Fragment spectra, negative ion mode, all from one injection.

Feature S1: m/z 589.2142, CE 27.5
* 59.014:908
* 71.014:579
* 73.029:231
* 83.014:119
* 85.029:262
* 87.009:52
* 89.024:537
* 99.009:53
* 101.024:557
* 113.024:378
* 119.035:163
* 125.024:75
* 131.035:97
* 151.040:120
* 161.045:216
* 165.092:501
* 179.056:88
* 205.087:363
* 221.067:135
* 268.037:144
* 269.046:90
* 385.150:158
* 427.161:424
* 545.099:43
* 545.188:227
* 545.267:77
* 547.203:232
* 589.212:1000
Composition C26H37O15-; not identified further.
Peaks:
- 59.014 = C2H3O2-
- 71.014 = C3H3O2-
- 73.029 = C3H5O2-
- 83.014 = C4H3O2-
- 85.029 = C4H5O2-
- 87.009 = C3H3O3-
- 89.024 = C3H5O3-
- 99.009 = C4H3O3-
- 101.024 = C4H5O3-
- 113.024 = C5H5O3-
- 119.035 = C4H7O4-
- 125.024 = C6H5O3-
- 131.035 = C5H7O4-
- 151.040 = C8H7O3-
- 161.045 = C6H9O5-
- 165.092 = C10H13O2-
- 179.056 = C6H11O6-
- 205.087 = C12H13O3-
- 221.067 = C8H13O7-
- 269.046 = C15H9O5-
- 385.150 = C18H25O9-
- 427.161 = C20H27O10- (C6H10O5 lost)
- 545.188 = C24H33O14- (C2H4O lost)
- 547.203 = C24H35O14- (C2H2O lost)
- 589.212 = C26H37O15- (precursor)

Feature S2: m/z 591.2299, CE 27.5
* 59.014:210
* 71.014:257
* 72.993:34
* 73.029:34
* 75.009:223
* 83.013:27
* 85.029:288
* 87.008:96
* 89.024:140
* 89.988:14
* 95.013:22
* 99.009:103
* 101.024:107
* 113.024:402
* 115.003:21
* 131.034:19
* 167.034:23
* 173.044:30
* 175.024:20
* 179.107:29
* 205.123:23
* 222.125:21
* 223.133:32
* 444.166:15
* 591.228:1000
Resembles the [M+HCOO]- spectrum of Salvionoside B (CC1=CC(=O)CC(C)(C)C1C=CC(C)OC1OC(CO)C(O)C(O)C1OC1OCC(O)(CO)C1O, m/z 547.2396); the precursor differs by +CO2. Likely C25H38O13, observed as [M+HCOO]-. Treat the relationship as a lead only. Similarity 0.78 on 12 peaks.
Peaks:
- 59.014 = C2H3O2-
- 71.014 = C3H3O2-
- 72.993 = C2HO3-
- 73.029 = C3H5O2-
- 83.013 = C4H3O2-
- 85.029 = C4H5O2-
- 87.008 = C3H3O3-
- 89.024 = C3H5O3-
- 95.013 = C5H3O2-
- 99.009 = C4H3O3-
- 101.024 = C4H5O3-
- 113.024 = C5H5O3-
- 115.003 = C4H3O4-
- 131.034 = C5H7O4-
- 175.024 = C6H7O6-
- 591.228 = C26H39O15- (precursor)

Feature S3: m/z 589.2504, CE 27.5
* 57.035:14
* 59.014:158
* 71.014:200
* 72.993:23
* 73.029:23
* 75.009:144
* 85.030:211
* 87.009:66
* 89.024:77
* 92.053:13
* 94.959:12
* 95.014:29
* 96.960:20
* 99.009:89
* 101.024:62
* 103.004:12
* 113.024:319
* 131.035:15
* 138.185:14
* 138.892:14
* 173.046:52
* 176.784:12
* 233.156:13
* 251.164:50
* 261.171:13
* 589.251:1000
Composition C27H41O14-; not identified further.
Peaks:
- 57.035 = C3H5O-
- 59.014 = C2H3O2-
- 71.014 = C3H3O2-
- 72.993 = C2HO3-
- 73.029 = C3H5O2-
- 75.009 = C2H3O3-
- 85.030 = C4H5O2-
- 87.009 = C3H3O3-
- 89.024 = C3H5O3-
- 95.014 = C5H3O2-
- 99.009 = C4H3O3-
- 101.024 = C4H5O3-
- 113.024 = C5H5O3-
- 131.035 = C5H7O4-
- 173.046 = C7H9O5-
- 233.156 = C15H21O2-
- 261.171 = C13H25O5-
- 589.251 = C27H41O14- (precursor)

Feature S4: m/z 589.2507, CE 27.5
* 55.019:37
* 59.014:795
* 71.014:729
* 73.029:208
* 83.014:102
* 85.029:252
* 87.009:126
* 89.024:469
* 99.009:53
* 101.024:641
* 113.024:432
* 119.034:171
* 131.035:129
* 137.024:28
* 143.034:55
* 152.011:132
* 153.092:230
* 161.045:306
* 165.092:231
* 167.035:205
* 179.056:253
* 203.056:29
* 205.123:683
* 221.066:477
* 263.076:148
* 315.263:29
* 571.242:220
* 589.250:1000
Composition C27H41O14-; not identified further.
Peaks:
- 55.019 = C3H3O-
- 59.014 = C2H3O2-
- 71.014 = C3H3O2-
- 73.029 = C3H5O2-
- 83.014 = C4H3O2-
- 85.029 = C4H5O2-
- 87.009 = C3H3O3-
- 89.024 = C3H5O3-
- 99.009 = C4H3O3-
- 101.024 = C4H5O3-
- 113.024 = C5H5O3-
- 119.034 = C4H7O4-
- 131.035 = C5H7O4-
- 143.034 = C6H7O4-
- 152.011 = C7H4O4-•
- 153.092 = C9H13O2-
- 161.045 = C6H9O5-
- 165.092 = C10H13O2-
- 167.035 = C8H7O4-
- 179.056 = C6H11O6-
- 205.123 = C13H17O2-
- 221.066 = C8H13O7-
- 571.242 = C27H39O13- (H2O lost)
- 589.250 = C27H41O14- (precursor)

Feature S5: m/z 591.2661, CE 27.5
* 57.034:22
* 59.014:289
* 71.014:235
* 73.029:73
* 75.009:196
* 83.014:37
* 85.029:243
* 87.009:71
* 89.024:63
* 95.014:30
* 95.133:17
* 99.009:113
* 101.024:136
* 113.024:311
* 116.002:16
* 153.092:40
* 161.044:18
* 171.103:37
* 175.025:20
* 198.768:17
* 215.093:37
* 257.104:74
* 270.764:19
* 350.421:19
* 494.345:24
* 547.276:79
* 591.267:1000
Composition C27H43O14-; not identified further.
Peaks:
- 57.034 = C3H5O-
- 59.014 = C2H3O2-
- 71.014 = C3H3O2-
- 73.029 = C3H5O2-
- 75.009 = C2H3O3-
- 83.014 = C4H3O2-
- 85.029 = C4H5O2-
- 87.009 = C3H3O3-
- 89.024 = C3H5O3-
- 95.014 = C5H3O2-
- 99.009 = C4H3O3-
- 101.024 = C4H5O3-
- 113.024 = C5H5O3-
- 153.092 = C9H13O2-
- 171.103 = C9H15O3-
- 175.025 = C6H7O6-
- 215.093 = C10H15O5-
- 257.104 = C12H17O6-
- 547.276 = C26H43O12- (CO2 lost)
- 591.267 = C27H43O14- (precursor)

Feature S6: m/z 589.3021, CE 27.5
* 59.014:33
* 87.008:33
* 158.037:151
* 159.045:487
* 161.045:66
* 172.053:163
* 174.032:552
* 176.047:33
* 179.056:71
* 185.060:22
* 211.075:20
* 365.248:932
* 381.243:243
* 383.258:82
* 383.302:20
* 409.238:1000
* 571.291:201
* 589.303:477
C32H45O10-; most likely C32H46O10 as [M-H]-. No structure assigned.
Peaks:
- 158.037 = C10H6O2-•
- 159.045 = C10H7O2-
- 161.045 = C6H9O5-
- 172.053 = C11H8O2-•
- 174.032 = C10H6O3-•
- 179.056 = C6H11O6-
- 365.248 = C25H33O2-
- 409.238 = C26H33O4- (C6H12O6 lost)
- 571.291 = C32H43O9- (H2O lost)
- 589.303 = C32H45O10- (precursor)

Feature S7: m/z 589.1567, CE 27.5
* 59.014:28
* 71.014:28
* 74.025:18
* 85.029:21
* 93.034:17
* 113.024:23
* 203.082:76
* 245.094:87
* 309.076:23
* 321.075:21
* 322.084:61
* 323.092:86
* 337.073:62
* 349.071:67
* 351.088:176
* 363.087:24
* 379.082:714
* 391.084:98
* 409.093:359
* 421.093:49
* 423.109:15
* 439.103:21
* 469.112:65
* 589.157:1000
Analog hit: Chrysin 6-C-arabinoside 8-C-glucoside | O=c1cc(-c2ccccc2)oc2c(C3OC(CO)C(O)C(O)C3O)c(O)c(C3OCC(O)C(O)C3O)c(O)c12 | [M-H]- | delta +42.0106 | +C2H2O. Ion C28H29O14-, neutral C28H30O14. The link is tentative. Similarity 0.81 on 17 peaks.
Peaks:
- 59.014 = C2H3O2-
- 71.014 = C3H3O2-
- 113.024 = C5H5O3-
- 337.073 = C19H13O6-
- 351.088 = C20H15O6-
- 379.082 = C21H15O7-
- 391.084 = C22H15O7- (C6H14O7 lost)
- 409.093 = C22H17O8- (C6H12O6 lost)
- 421.093 = C23H17O8- (C5H12O6 lost)
- 423.109 = C23H19O8- (C5H10O6 lost)
- 439.103 = C23H19O9- (C5H10O5 lost)
- 589.157 = C28H29O14- (precursor)

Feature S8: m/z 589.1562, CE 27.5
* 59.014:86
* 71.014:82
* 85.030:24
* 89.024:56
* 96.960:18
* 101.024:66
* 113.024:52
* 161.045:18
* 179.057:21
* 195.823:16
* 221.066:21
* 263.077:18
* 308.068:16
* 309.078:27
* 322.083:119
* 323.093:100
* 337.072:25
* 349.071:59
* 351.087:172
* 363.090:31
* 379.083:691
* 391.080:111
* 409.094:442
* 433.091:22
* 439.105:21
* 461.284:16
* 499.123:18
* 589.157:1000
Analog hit: Chrysin 6-C-arabinoside 8-C-glucoside | O=c1cc(-c2ccccc2)oc2c(C3OC(CO)C(O)C(O)C3O)c(O)c(C3OCC(O)C(O)C3O)c(O)c12 | [M-H]- | delta +42.0106 | +C2H2O. Ion C28H29O14-, neutral C28H30O14. The link is tentative. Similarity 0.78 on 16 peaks.
Peaks:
- 59.014 = C2H3O2-
- 71.014 = C3H3O2-
- 101.024 = C4H5O3-
- 113.024 = C5H5O3-
- 309.078 = C18H13O5-
- 323.093 = C19H15O5-
- 337.072 = C19H13O6-
- 351.087 = C20H15O6-
- 379.083 = C21H15O7-
- 409.094 = C22H17O8- (C6H12O6 lost)
- 439.105 = C23H19O9- (C5H10O5 lost)
- 589.157 = C28H29O14- (precursor)

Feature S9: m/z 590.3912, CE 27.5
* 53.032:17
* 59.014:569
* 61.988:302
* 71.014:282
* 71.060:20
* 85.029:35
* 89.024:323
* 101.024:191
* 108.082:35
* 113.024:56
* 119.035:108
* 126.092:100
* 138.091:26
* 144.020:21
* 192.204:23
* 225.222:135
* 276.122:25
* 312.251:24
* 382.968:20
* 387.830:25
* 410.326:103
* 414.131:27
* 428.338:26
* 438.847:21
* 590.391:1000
Composition C30H56NO10-; not identified further. Class: Fatty Acyls.
Peaks:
- 59.014 = C2H3O2-
- 71.014 = C3H3O2-
- 85.029 = C4H5O2-
- 89.024 = C3H5O3-
- 101.024 = C4H5O3-
- 108.082 = C7H10N-
- 113.024 = C5H5O3-
- 119.035 = C4H7O4-
- 126.092 = C7H12NO-
- 428.338 = C24H46NO5- (C6H10O5 lost)
- 590.391 = C30H56NO10- (precursor)

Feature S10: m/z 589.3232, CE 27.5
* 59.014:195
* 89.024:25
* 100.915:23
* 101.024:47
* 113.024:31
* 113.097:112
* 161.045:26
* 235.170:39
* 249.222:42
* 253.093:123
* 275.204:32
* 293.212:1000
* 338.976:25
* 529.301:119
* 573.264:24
Composition C29H49O12-; not identified further.
Peaks:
- 59.014 = C2H3O2-
- 101.024 = C4H5O3-
- 113.097 = C7H13O-
- 249.222 = C17H29O-
- 253.093 = C9H17O8-
- 293.212 = C18H29O3-

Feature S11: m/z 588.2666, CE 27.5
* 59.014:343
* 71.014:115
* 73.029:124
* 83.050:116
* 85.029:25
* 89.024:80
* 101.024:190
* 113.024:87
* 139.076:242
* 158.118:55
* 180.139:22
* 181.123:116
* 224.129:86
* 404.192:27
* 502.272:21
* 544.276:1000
C27H42NO13-; most likely C27H43NO13 as [M-H]-. No structure assigned.
Peaks:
- 59.014 = C2H3O2-
- 71.014 = C3H3O2-
- 73.029 = C3H5O2-
- 83.050 = C5H7O-
- 89.024 = C3H5O3-
- 101.024 = C4H5O3-
- 113.024 = C5H5O3-
- 139.076 = C8H11O2-
- 158.118 = C8H16NO2-
- 181.123 = C11H17O2-
- 544.276 = C26H42NO11- (CO2 lost)

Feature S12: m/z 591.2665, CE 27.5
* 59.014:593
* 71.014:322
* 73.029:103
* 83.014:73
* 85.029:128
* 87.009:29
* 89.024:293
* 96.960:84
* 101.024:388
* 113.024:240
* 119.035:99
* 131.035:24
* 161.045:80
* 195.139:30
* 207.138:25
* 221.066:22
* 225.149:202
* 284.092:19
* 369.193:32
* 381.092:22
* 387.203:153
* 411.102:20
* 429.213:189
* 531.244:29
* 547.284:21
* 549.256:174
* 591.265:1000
C27H43O14-; most likely C27H44O14 as [M-H]-. No structure assigned.
Peaks:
- 59.014 = C2H3O2-
- 71.014 = C3H3O2-
- 73.029 = C3H5O2-
- 83.014 = C4H3O2-
- 85.029 = C4H5O2-
- 87.009 = C3H3O3-
- 89.024 = C3H5O3-
- 101.024 = C4H5O3-
- 113.024 = C5H5O3-
- 119.035 = C4H7O4-
- 131.035 = C5H7O4-
- 161.045 = C6H9O5-
- 195.139 = C12H19O2-
- 369.193 = C19H29O7-
- 387.203 = C19H31O8-
- 429.213 = C21H33O9- (C6H10O5 lost)
- 531.244 = C25H39O12- (C2H4O2 lost)
- 549.256 = C25H41O13- (C2H2O lost)
- 591.265 = C27H43O14- (precursor)

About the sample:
Source given for the study: Selaginella moellendorffii
Mass spectrometer: Q Exactive
Project: Reference metabolome of Selaginella moellendorffii, several tissues, redundant spectra removed
